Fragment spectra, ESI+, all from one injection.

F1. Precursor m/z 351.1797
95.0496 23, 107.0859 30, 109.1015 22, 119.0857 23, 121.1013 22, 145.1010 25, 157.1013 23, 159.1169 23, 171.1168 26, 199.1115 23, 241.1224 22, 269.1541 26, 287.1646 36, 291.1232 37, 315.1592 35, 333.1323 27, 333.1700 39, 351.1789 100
C19H27O6+; most likely C19H26O6 as [M+H]+. No structure assigned. RT = 363 s.
Peak assignments: 351.1789 C19H27O6+ (precursor); 333.1700 C19H25O5+ (loss of H2O); 315.1592 C19H23O4+ (loss of 2 H2O); 291.1232 C16H19O5+ (loss of C3H8O); 287.1646 C18H23O3+ (loss of CH2O2 + H2O); 269.1541 C18H21O2+ (loss of CH6O4); 241.1224 C16H17O2+; 199.1115 C14H15O+; 171.1168 C13H15+; 159.1169 C12H15+; 157.1013 C12H13+; 145.1010 C11H13+; 121.1013 C9H13+; 119.0857 C9H11+; 109.1015 C8H13+; 107.0859 C8H11+; 95.0496 C6H7O+

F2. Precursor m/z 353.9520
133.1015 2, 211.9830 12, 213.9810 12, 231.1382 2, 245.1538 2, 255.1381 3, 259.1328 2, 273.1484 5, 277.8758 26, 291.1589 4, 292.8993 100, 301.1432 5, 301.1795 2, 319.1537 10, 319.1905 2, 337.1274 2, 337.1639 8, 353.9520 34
Not annotated. RT = 363 s

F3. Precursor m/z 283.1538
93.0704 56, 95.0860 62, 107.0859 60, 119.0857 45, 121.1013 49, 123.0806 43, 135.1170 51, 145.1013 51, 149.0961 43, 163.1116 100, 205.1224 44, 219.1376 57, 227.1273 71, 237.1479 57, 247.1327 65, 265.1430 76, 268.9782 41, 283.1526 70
C15H23O5+; most likely C15H22O5 as [M+H]+. No structure assigned. RT = 364 s.
Possible structures for C15H22O5 [M+H]+ (probability): 2,5,8,11,14-Pentadecanepentone, CC(=O)CCC(=O)CCC(=O)CCC(=O)CCC(C)=O: 0.07; CC1CCC2C(C)(C=O)OC3OC4(C)CCC1C32OO4: 0.05; artemisinin, CC1CCC2C(C)C(=O)OC3OC4(C)CCC1C32OO4: 0.05; something else: 0.83
Peak assignments: 283.1526 C15H23O5+ (precursor); 265.1430 C15H21O4+ (loss of H2O); 247.1327 C15H19O3+ (loss of 2 H2O); 237.1479 C14H21O3+ (loss of CH2O2); 227.1273 C12H19O4+ (loss of C3H4O); 219.1376 C14H19O2+ (loss of CH2O2 + H2O); 205.1224 C13H17O2+ (loss of C2H6O3); 163.1116 C11H15O+; 149.0961 C10H13O+; 145.1013 C11H13+; 135.1170 C10H15+; 123.0806 C8H11O+; 121.1013 C9H13+; 119.0857 C9H11+; 107.0859 C8H11+; 95.0860 C7H11+; 93.0704 C7H9+

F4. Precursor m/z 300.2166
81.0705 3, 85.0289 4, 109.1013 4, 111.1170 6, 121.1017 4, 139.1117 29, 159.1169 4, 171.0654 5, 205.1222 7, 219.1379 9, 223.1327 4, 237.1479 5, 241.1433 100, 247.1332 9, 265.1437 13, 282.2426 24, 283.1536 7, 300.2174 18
Ion formula C16H30NO4+; adduct and structure open. RT = 366 s.
Peak assignments: 300.2174 C16H30NO4+ (precursor); 241.1433 C13H21O4+ (loss of C3H9N); 237.1479 C14H21O3+ (loss of C2H9NO); 219.1379 C14H19O2+ (loss of C2H11NO2); 205.1222 C13H17O2+ (loss of C3H13NO2); 171.0654 C8H11O4+; 139.1117 C9H15O+; 111.1170 C8H15+; 85.0289 C4H5O2+

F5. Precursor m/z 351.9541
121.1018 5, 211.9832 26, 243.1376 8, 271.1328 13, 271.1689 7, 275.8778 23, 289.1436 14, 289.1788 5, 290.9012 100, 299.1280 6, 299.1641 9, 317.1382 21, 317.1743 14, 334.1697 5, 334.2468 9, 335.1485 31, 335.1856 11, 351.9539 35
Ion formula C11H16Br2NO2+; adduct and structure open. RT = 366 s.
Peak assignments: 351.9539 C11H16Br2NO2+ (precursor); 290.9012 C9H9Br2O+ (loss of C2H7NO); 275.8778 C8H6Br2O+•; 211.9832 C9H9BrO+•; 121.1018 C9H13+

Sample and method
Source given for the study: environmental samples
Instrument: Q Exactive
Study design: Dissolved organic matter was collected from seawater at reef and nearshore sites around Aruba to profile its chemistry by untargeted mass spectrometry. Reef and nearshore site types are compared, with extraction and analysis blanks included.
Setting: nearshore
Extract: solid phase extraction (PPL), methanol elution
Method: C18 reverse phase, Q Exactive
Depth (m): 10
Material: seawater dissolved organic matter
Dataset: DOM samples from Aruba 2019
MassIVE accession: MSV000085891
